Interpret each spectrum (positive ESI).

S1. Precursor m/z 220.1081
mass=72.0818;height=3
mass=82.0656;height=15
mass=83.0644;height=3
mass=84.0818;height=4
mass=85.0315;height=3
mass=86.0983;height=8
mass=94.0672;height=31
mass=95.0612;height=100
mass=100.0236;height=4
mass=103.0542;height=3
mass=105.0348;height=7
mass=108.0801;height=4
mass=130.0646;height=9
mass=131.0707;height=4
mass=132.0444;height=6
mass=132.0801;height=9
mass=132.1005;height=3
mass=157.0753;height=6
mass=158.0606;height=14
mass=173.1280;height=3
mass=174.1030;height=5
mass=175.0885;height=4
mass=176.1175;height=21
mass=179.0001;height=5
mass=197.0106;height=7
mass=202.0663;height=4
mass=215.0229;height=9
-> Likely formula C11H13N3O2 ([M+H]+, ion C11H14N3O2+). Estimated probability 0.98. Retention 34 s.
Assigned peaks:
  82.0656: C5H8N+ (loss of C6H6N2O2)
  84.0818: C5H10N+ (loss of C6H4N2O2)
  94.0672: C6H8N+ (loss of C5H6N2O2)
  95.0612: C5H7N2+ (loss of C6H7NO2)
  105.0348: C7H5O+ (loss of C4H9N3O)
  130.0646: C9H8N+ (loss of C2H6N2O2)
  132.0444: C8H6NO+ (loss of C3H8N2O)
  132.0801: C9H10N+ (loss of C2H4N2O2)
  157.0753: C10H9N2+ (loss of CH5NO2)
  158.0606: C10H8NO+ (loss of CH6N2O)
  174.1030: C10H12N3+ (loss of CH2O2)
  176.1175: C10H14N3+ (loss of CO2)

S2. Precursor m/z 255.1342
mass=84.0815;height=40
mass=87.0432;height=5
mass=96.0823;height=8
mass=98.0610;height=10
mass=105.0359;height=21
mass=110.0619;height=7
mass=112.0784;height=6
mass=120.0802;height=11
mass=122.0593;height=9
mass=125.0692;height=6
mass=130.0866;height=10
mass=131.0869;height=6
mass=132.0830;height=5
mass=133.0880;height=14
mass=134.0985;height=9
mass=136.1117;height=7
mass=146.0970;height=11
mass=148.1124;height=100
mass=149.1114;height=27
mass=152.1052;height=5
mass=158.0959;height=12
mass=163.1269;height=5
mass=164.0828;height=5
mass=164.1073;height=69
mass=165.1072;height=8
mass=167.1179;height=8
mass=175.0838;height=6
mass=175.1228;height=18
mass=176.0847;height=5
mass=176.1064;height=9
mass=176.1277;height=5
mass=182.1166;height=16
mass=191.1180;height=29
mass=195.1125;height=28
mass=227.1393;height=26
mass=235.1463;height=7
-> The ion is C12H19N2O4+. This ion alone may not settle the call. Estimated probability 0.95. Retention 43 s.
Assigned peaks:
  84.0815: C5H10N+ (loss of C7H9NO4)
  87.0432: C4H7O2+ (loss of C8H12N2O2)
  96.0823: C6H10N+ (loss of C6H9NO4)
  98.0610: C5H8NO+ (loss of C7H11NO3)
  105.0359: C7H5O+ (loss of C5H14N2O3)
  110.0619: C6H8NO+ (loss of C6H11NO3)
  120.0802: C8H10N+ (loss of C4H9NO4)
  122.0593: C7H8NO+ (loss of C5H11NO3)
  130.0866: C6H12NO2+ (loss of C6H7NO2)
  131.0869: C10H11+ (loss of C2H8N2O4)
  132.0830: C9H10N+ (loss of C3H9NO4)
  133.0880: C6H13O3+ (loss of C6H6N2O)
  134.0985: C9H12N+ (loss of C3H7NO4)
  136.1117: C9H14N+ (loss of C3H5NO4)
  146.0970: C10H12N+ (loss of C2H7NO4)
  148.1124: C10H14N+ (loss of C2H5NO4)
  158.0959: C11H12N+ (loss of CH7NO4)
  164.1073: C10H14NO+ (loss of C2H5NO3)
  167.1179: C9H15N2O+ (loss of C3H4O3)
  175.1228: C11H15N2+ (loss of CH4O4)
  176.1064: C11H14NO+ (loss of CH5NO3)
  182.1166: C10H16NO2+ (loss of C2H3NO2)
  191.1180: C11H15N2O+ (loss of CH2O2 + H2O)
  195.1125: C10H15N2O2+ (loss of C2H4O2)
  227.1393: C11H19N2O3+ (loss of CO)

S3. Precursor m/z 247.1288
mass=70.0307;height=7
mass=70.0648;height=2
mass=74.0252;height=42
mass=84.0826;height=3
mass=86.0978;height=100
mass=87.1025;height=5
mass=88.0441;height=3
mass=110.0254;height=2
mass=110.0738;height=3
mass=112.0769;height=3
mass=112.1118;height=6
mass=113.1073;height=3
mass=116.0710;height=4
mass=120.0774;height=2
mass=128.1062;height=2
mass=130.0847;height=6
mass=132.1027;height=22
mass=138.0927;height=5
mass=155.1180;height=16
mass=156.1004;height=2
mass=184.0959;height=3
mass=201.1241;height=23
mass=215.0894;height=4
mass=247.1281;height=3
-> Likely formula C10H18N2O5 ([M+H]+, ion C10H19N2O5+). Estimated probability 0.96. Retention 46 s.
Structure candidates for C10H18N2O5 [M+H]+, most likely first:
  beta-Aspartylleucine, CC(C)CC(NC(=O)CC(N)C(=O)O)C(=O)O, p=43%
  Asp-Ile, CCC(C)C(NC(=O)C(N)CC(=O)O)C(=O)O, p=3%
  other, p=54%
Assigned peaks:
  70.0307: C3H4NO+ (loss of C7H15NO4)
  74.0252: C2H4NO2+ (loss of C8H15NO3)
  86.0978: C5H12N+ (loss of C5H7NO5)
  112.1118: C7H14N+ (loss of C3H5NO5)
  116.0710: C5H10NO2+ (loss of C5H9NO3)
  132.1027: C6H14NO2+ (loss of C4H5NO3)
  138.0927: C8H12NO+ (loss of C2H7NO4)
  155.1180: C8H15N2O+ (loss of C2H4O4)
  201.1241: C9H17N2O3+ (loss of CH2O2)
  247.1281: C10H19N2O5+ (precursor)

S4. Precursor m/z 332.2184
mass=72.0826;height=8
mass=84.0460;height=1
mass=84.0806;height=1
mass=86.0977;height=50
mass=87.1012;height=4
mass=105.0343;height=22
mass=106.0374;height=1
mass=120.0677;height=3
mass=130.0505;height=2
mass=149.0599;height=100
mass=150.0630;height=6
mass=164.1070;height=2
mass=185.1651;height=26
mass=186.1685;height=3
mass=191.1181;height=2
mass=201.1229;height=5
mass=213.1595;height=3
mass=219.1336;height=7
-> Likely formula C15H29N3O5 ([M+H]+, ion C15H30N3O5+). Estimated probability 0.96. Retention 49 s.
Assigned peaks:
  72.0826: C4H10N+
  86.0977: C5H12N+
  105.0343: C7H5O+
  149.0599: C9H9O2+ (loss of C6H21N3O3)
  185.1651: C10H21N2O+ (loss of C5H9NO4)
  201.1229: C9H17N2O3+ (loss of C6H13NO2)
  219.1336: C9H19N2O4+ (loss of C6H11NO)

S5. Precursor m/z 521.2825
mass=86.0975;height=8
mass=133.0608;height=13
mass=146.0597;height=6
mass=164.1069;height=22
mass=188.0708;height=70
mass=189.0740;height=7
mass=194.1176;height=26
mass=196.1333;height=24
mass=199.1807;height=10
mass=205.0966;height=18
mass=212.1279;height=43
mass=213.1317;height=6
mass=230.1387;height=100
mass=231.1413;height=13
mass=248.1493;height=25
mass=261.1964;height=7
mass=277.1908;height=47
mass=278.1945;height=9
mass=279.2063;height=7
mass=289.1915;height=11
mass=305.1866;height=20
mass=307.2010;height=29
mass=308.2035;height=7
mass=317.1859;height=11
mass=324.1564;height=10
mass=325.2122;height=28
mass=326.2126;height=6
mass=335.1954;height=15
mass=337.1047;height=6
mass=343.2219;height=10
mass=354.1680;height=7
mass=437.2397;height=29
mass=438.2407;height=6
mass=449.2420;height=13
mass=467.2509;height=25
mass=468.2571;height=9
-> Likely formula C22H40N4O10 ([M+H]+, ion C22H41N4O10+). Estimated probability 0.91. Retention 53 s.
Assigned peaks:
  86.0975: C5H12N+
  133.0608: C4H9N2O3+
  146.0597: C9H8NO+
  164.1069: C10H14NO+
  188.0708: C11H10NO2+
  194.1176: C11H16NO2+
  196.1333: C11H18NO2+
  199.1807: C11H23N2O+
  205.0966: C11H13N2O2+
  212.1279: C11H18NO3+
  230.1387: C11H20NO4+
  248.1493: C11H22NO5+
  289.1915: C12H25N4O4+
  305.1866: C12H25N4O5+
  317.1859: C13H25N4O5+
  335.1954: C13H27N4O6+ (loss of C9H14O4)
  467.2509: C22H35N4O7+ (loss of 3 H2O)

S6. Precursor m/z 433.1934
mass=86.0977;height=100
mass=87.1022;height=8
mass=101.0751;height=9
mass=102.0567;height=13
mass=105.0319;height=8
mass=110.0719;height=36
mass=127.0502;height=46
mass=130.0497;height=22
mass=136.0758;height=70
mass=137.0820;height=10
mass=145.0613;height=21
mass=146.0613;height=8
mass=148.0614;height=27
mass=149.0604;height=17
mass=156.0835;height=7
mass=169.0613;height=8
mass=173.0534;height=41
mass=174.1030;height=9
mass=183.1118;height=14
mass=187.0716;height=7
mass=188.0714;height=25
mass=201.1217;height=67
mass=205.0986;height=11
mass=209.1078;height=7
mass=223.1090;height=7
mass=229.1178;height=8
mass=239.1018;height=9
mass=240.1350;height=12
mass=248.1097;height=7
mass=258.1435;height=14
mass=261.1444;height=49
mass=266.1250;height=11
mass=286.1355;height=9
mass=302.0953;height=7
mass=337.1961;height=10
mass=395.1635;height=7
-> Likely formula C17H28N4O9 ([M+H]+, ion C17H29N4O9+). Class: Polypeptides. Estimated probability 0.94. Retention 55 s.
Structure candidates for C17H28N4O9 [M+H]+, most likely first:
  CC(C)CC(NC(=O)C(CC(=O)O)NC(=O)CN)C(=O)NC(CCC(=O)O)C(=O)O (in silico), p=15%
  other, p=85%
Assigned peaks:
  86.0977: C5H12N+
  102.0567: C4H8NO2+
  110.0719: C5H8N3+
  127.0502: C5H7N2O2+
  130.0497: C5H8NO3+
  136.0758: C8H10NO+
  145.0613: C5H9N2O3+
  146.0613: C9H8NO+
  148.0614: C5H10NO4+
  149.0604: C9H9O2+
  169.0613: C7H9N2O3+
  174.1030: C10H12N3+
  183.1118: C9H15N2O2+
  187.0716: C7H11N2O4+
  188.0714: C11H10NO2+
  205.0986: C11H13N2O2+
  209.1078: C14H13N2+
  223.1090: C11H15N2O3+
  240.1350: C11H18N3O3+ (loss of C6H11NO6)
  258.1435: C11H20N3O4+ (loss of C6H9NO5)
  261.1444: C11H21N2O5+ (loss of C6H8N2O4)
  266.1250: C10H20NO7+ (loss of C7H9N3O2)
  337.1961: C14H29N2O7+ (loss of C3N2O2)

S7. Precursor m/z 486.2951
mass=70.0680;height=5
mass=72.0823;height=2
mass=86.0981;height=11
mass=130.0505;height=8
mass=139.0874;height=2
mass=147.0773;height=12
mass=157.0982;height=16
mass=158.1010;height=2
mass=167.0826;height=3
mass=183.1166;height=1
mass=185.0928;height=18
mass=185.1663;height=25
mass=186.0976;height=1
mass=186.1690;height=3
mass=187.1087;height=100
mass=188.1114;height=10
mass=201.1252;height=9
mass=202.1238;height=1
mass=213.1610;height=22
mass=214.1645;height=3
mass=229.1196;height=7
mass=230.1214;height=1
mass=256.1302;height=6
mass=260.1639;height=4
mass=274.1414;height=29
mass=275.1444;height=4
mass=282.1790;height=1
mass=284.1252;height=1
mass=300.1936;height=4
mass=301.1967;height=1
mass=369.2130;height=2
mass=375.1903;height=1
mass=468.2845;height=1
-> Likely formula C22H39N5O7 ([M+H]+, ion C22H40N5O7+). Class: Polypeptides. Estimated probability 0.97. Retention 139 s.
Structure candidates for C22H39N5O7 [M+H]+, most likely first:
  CC(C)CC(NC(=O)C(N)C(C)C)C(=O)NC(CO)C(=O)N1CCCC1C(=O)NC(C)C(=O)O, p=11%
  CCC(C)C(NC(=O)C(N)C(C)C)C(=O)NC(CO)C(=O)N1CCCC1C(=O)NC(C)C(=O)O (in silico), p=3%
  other, p=86%
Assigned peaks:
  86.0981: C5H12N+
  130.0505: C5H8NO3+
  147.0773: C5H11N2O3+
  157.0982: C7H13N2O2+
  185.0928: C8H13N2O3+
  185.1663: C10H21N2O+
  187.1087: C8H15N2O3+
  201.1252: C9H17N2O3+
  213.1610: C11H21N2O2+
  229.1196: C10H17N2O4+
  256.1302: C11H18N3O4+
  274.1414: C11H20N3O5+

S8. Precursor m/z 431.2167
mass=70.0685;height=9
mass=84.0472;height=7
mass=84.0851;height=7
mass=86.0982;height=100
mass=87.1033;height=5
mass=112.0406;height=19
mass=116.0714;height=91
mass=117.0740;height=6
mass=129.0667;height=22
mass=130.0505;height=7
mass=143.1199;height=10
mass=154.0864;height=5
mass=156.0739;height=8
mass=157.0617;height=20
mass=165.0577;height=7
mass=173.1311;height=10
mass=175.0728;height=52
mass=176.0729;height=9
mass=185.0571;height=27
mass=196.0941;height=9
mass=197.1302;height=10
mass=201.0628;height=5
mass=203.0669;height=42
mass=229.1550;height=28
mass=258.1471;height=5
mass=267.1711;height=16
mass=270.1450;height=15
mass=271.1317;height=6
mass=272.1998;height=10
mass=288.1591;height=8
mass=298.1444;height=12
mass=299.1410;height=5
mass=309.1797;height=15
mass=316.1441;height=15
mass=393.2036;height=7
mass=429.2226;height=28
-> Likely formula C18H30N4O8 ([M+H]+, ion C18H31N4O8+). Class: Polypeptides. Estimated probability 0.99. Retention 147 s.
Structure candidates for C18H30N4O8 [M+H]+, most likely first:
  CC(C)CC(NC(=O)C(CO)NC(=O)C(N)CC(=O)O)C(=O)N1CCCC1C(=O)O (in silico), p=6%
  CCC(C)C(NC(=O)C(CO)NC(=O)C(N)CC(=O)O)C(=O)N1CCCC1C(=O)O (in silico), p=4%
  other, p=90%
Assigned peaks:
  86.0982: C5H12N+
  112.0406: C5H6NO2+
  116.0714: C5H10NO2+
  129.0667: C5H9N2O2+
  130.0505: C5H8NO3+
  143.1199: C7H15N2O+
  154.0864: C8H12NO2+
  157.0617: C6H9N2O3+
  173.1311: C8H17N2O2+
  175.0728: C6H11N2O4+
  176.0729: C10H10NO2+
  185.0571: C7H9N2O4+
  196.0941: C5H14N3O5+
  197.1302: C10H17N2O2+
  203.0669: C7H11N2O5+
  229.1550: C11H21N2O3+
  267.1711: C14H23N2O3+ (loss of C4H8N2O5)
  270.1450: C12H20N3O4+ (loss of C6H11NO4)
  272.1998: C13H26N3O3+ (loss of C5H5NO5)
  299.1410: C17H19N2O3+ (loss of CH12N2O5)
  393.2036: C15H29N4O8+ (loss of C3H2)

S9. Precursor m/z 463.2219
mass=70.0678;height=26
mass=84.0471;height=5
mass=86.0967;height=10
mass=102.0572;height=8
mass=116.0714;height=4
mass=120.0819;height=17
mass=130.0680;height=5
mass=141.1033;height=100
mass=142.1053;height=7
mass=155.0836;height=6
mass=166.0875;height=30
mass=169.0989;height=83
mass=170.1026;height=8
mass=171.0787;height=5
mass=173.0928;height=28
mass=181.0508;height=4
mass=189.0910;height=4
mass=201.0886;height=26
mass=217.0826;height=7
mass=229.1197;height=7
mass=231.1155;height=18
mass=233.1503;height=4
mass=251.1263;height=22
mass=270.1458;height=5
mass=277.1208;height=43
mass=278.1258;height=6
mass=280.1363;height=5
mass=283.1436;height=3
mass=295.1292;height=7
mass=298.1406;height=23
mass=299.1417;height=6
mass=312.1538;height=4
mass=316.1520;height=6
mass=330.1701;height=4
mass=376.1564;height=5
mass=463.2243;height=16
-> Likely formula C22H30N4O7 ([M+H]+, ion C22H31N4O7+). Class: Polypeptides. Estimated probability 0.97. Retention 153 s.
Structure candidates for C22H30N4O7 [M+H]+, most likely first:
  CC(NC(=O)C1CCCN1)C(=O)NC(CCC(=O)O)C(=O)NC(Cc1ccccc1)C(=O)O (in silico), p=21%
  other, p=79%
Assigned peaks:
  86.0967: C5H12N+
  102.0572: C4H8NO2+
  120.0819: C8H10N+
  141.1033: C7H13N2O+
  155.0836: C7H11N2O2+
  166.0875: C9H12NO2+
  169.0989: C8H13N2O2+
  171.0787: C7H11N2O3+
  173.0928: C7H13N2O3+
  189.0910: C12H13O2+
  201.0886: C8H13N2O4+
  217.0826: C8H13N2O5+
  229.1197: C10H17N2O4+
  233.1503: C10H21N2O4+
  270.1458: C12H20N3O4+ (loss of C10H11NO3)
  280.1363: C18H18NO2+ (loss of C4H13N3O5)
  298.1406: C13H20N3O5+ (loss of C9H11NO2)
  463.2243: C22H31N4O7+ (precursor)

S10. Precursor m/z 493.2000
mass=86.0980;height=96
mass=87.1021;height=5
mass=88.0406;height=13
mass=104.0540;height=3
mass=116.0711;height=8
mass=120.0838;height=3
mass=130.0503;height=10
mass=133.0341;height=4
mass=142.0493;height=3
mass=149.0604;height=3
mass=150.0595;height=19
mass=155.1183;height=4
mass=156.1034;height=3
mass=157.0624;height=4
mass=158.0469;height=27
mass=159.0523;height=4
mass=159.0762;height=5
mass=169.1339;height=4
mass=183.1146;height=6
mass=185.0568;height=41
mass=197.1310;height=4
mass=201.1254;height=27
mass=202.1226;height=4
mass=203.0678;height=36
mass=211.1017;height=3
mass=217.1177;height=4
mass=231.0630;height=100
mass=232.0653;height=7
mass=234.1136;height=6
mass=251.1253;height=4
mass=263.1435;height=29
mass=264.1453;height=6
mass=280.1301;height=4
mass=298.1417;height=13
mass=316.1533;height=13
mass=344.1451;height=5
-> Likely formula C19H32N4O9S ([M+H]+, ion C19H33N4O9S+). Estimated probability 0.97. Retention 156 s.
Structure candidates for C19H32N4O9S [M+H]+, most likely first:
  CSCCC(NC(=O)C(CC(C)C)NC(=O)C(CC(=O)O)NC(=O)C(N)CC(=O)O)C(=O)O (in silico), p=7%
  CCC(C)C(NC(=O)C(CC(=O)O)NC(=O)C(N)CC(=O)O)C(=O)NC(CCSC)C(=O)O (in silico), p=5%
  other, p=88%
Assigned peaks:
  86.0980: C5H12N+
  88.0406: C3H6NO2+
  116.0711: C5H10NO2+
  130.0503: C5H8NO3+
  150.0595: C5H12NO2S+
  157.0624: C6H9N2O3+
  158.0469: C6H8NO4+
  159.0762: C6H11N2O3+
  183.1146: C9H15N2O2+
  185.0568: C7H9N2O4+
  201.1254: C9H17N2O3+
  202.1226: C13H16NO+
  203.0678: C7H11N2O5+
  217.1177: C9H17N2O4+
  234.1136: C13H16NO3+
  280.1301: C13H18N3O4+

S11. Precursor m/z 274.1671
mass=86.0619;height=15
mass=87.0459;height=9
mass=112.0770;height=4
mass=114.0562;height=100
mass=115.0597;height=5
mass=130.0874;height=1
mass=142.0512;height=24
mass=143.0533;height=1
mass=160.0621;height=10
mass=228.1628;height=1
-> Likely formula C13H23NO5 ([M+H]+, ion C13H24NO5+). Class: Carboxylic acids and derivatives. Estimated probability 0.97. Retention 167 s.
Structure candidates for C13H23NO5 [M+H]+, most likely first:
  CCCCCC(=O)CC(NCCCC(=O)O)C(=O)O (in silico), p=21%
  other, p=79%
Assigned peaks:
  86.0619: C4H8NO+ (loss of C9H16O4)
  87.0459: C4H7O2+ (loss of C9H17NO3)
  112.0770: C6H10NO+ (loss of C7H14O4)
  114.0562: C5H8NO2+ (loss of C8H16O3)
  142.0512: C6H8NO3+ (loss of C7H16O2)
  160.0621: C6H10NO4+ (loss of C7H14O)

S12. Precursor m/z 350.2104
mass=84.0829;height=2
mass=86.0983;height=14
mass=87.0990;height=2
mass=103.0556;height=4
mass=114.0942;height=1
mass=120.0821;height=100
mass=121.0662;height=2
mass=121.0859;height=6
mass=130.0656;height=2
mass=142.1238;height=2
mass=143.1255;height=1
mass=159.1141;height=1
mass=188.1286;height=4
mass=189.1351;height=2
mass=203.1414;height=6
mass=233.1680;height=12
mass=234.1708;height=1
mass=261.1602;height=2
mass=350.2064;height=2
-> Likely formula C18H27N3O4 ([M+H]+, ion C18H28N3O4+). Estimated probability 0.97. Retention 169 s.
Structure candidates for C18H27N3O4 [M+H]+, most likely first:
  Phe-Leu-Ala, CC(C)CC(NC(=O)C(N)Cc1ccccc1)C(=O)NC(C)C(=O)O, p=14%
  Phe-Ala-Ile, CCC(C)C(NC(=O)C(C)NC(=O)C(N)Cc1ccccc1)C(=O)O, p=7%
  Phe-Ile-Ala, CCC(C)C(NC(=O)C(N)Cc1ccccc1)C(=O)NC(C)C(=O)O, p=6%
  other, p=73%
Assigned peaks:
  86.0983: C5H12N+
  120.0821: C8H10N+
  188.1286: C9H18NO3+ (loss of C9H10N2O)
  203.1414: C9H19N2O3+ (loss of C9H9NO)
  233.1680: C14H21N2O+ (loss of C4H7NO3)
  350.2064: C18H28N3O4+ (precursor)

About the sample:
Sample origin: Homo sapiens
MS platform: maXis
Preparation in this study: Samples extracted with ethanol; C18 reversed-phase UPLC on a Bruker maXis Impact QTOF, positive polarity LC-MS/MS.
Sample metadata: material: feces; method: C18 RP-UPLC maXis Impact positive mode; clinical group: healthy late preterm infant
Tags: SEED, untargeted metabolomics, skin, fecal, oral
